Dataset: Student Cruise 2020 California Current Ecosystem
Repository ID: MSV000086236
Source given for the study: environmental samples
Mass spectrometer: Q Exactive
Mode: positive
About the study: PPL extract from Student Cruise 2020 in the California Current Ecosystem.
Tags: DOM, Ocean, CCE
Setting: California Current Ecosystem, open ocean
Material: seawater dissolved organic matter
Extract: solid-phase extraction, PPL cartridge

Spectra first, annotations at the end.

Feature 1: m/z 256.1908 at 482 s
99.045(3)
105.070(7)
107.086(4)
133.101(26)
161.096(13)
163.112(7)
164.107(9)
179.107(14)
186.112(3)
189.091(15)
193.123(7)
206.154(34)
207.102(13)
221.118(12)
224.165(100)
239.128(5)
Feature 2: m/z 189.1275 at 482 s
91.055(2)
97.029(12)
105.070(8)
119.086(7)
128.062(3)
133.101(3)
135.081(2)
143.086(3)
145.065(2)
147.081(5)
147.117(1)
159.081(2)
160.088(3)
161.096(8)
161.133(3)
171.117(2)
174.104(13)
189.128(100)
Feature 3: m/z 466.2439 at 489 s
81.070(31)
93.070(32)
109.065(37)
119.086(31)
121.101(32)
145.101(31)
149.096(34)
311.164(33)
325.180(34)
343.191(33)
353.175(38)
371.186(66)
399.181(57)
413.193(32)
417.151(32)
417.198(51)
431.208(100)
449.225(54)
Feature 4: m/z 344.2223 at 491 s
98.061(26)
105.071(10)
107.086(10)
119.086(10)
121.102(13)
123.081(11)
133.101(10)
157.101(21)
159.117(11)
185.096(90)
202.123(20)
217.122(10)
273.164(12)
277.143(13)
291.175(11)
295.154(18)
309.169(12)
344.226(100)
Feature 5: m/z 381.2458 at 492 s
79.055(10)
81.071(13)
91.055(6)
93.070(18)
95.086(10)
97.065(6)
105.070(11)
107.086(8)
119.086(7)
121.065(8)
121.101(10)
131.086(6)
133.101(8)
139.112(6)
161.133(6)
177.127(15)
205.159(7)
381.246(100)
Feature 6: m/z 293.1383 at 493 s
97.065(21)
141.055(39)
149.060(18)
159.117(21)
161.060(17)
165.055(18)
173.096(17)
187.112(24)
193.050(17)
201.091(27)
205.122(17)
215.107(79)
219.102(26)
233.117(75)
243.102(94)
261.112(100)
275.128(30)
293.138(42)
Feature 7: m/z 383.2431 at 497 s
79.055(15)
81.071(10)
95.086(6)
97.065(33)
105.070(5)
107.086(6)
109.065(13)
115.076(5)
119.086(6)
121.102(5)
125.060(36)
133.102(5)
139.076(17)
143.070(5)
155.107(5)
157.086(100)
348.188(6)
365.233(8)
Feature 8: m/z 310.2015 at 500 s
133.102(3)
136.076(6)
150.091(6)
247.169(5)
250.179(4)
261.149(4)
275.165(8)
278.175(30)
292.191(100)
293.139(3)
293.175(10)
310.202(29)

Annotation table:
1 (256.1908): The ion is C14H26NO3+.
Peak assignments: 105.070 = C8H9+; 107.086 = C8H11+; 161.096 = C11H13O+ (loss of C3H13NO2); 163.112 = C11H15O+ (loss of C3H11NO2); 179.107 = C11H15O2+ (loss of C3H11NO); 193.123 = C12H17O2+ (loss of C2H9NO); 206.154 = C13H20NO+ (loss of CH6O2); 224.165 = C13H22NO2+ (loss of CH4O)
2 (189.1275): The ion is C13H17O+. Confidence 1.00.
Peak assignments: 91.055 = C7H7+ (loss of C6H10O); 105.070 = C8H9+ (loss of C5H8O); 119.086 = C9H11+ (loss of C4H6O); 128.062 = C10H8+•; 135.081 = C9H11O+ (loss of C4H6); 143.086 = C11H11+ (loss of C2H6O); 145.065 = C10H9O+ (loss of C3H8); 147.081 = C10H11O+ (loss of C3H6); 147.117 = C11H15+ (loss of C2H2O); 159.081 = C11H11O+ (loss of C2H6); 160.088 = C11H12O+•; 161.096 = C11H13O+ (loss of C2H4); 161.133 = C12H17+ (loss of CO); 171.117 = C13H15+ (loss of H2O); 174.104 = C12H14O+•; 189.128 = C13H17O+ (precursor)
3 (466.2439): C24H36NO8+; most likely C24H32O8 as [M+NH4]+. No structure assigned.
Peak assignments: 81.070 = C6H9+; 93.070 = C7H9+; 109.065 = C7H9O+; 119.086 = C9H11+; 121.101 = C9H13+; 149.096 = C10H13O+; 343.191 = C21H27O4+; 353.175 = C22H25O4+; 371.186 = C22H27O5+ (loss of C2H9NO3); 399.181 = C23H27O6+ (loss of CH9NO2); 431.208 = C24H31O7+ (loss of H2O + NH3)
4 (344.2223): The ion is C21H30NO3+. Confidence 0.91.
Peak assignments: 98.061 = C5H8NO+; 105.071 = C8H9+; 107.086 = C8H11+; 119.086 = C9H11+; 121.102 = C9H13+; 123.081 = C8H11O+; 157.101 = C12H13+; 159.117 = C12H15+; 185.096 = C13H13O+; 202.123 = C13H16NO+; 217.122 = C14H17O2+; 273.164 = C21H21+ (loss of H9NO3); 291.175 = C21H23O+ (loss of 2 H2O + NH3); 344.226 = C21H30NO3+ (precursor)
5 (381.2458): The ion is best explained as C22H37O3S+.
Peak assignments: 79.055 = C6H7+; 81.071 = C6H9+; 91.055 = C7H7+; 93.070 = C7H9+; 95.086 = C7H11+; 97.065 = C6H9O+; 105.070 = C8H9+; 107.086 = C8H11+; 119.086 = C9H11+; 121.065 = C8H9O+; 121.101 = C9H13+; 131.086 = C10H11+; 139.112 = C9H15O+; 161.133 = C12H17+; 177.127 = C12H17O+; 205.159 = C14H21O+; 381.246 = C22H37O3S+ (precursor)
6 (293.1383): The ion is C16H21O5+.
Peak assignments: 97.065 = C6H9O+; 141.055 = C7H9O3+; 149.060 = C9H9O2+; 159.117 = C12H15+; 161.060 = C10H9O2+; 165.055 = C9H9O3+; 173.096 = C12H13O+; 187.112 = C13H15O+; 193.050 = C10H9O4+; 201.091 = C13H13O2+ (loss of C3H8O3); 205.122 = C13H17O2+ (loss of C3H4O3); 215.107 = C14H15O2+ (loss of C2H6O3); 219.102 = C13H15O3+ (loss of C3H6O2); 233.117 = C14H17O3+ (loss of C2H4O2); 243.102 = C15H15O3+ (loss of CH6O2); 261.112 = C15H17O4+ (loss of CH4O); 275.128 = C16H19O4+ (loss of H2O); 293.138 = C16H21O5+ (precursor)
7 (383.2431): The ion is C21H35O6+.
Peak assignments: 79.055 = C6H7+; 81.071 = C6H9+; 95.086 = C7H11+; 97.065 = C6H9O+; 105.070 = C8H9+; 107.086 = C8H11+; 109.065 = C7H9O+; 115.076 = C6H11O2+; 119.086 = C9H11+; 121.102 = C9H13+; 125.060 = C7H9O2+; 139.076 = C8H11O2+; 143.070 = C7H11O3+; 155.107 = C9H15O2+; 157.086 = C8H13O3+; 365.233 = C21H33O5+ (loss of H2O)
8 (310.2015): The ion is C17H28NO4+.
Peak assignments: 150.091 = C9H12NO+; 247.169 = C16H23O2+ (loss of CH5NO2); 275.165 = C17H23O3+ (loss of H2O + NH3); 278.175 = C16H24NO3+ (loss of CH4O); 292.191 = C17H26NO3+ (loss of H2O); 310.202 = C17H28NO4+ (precursor)
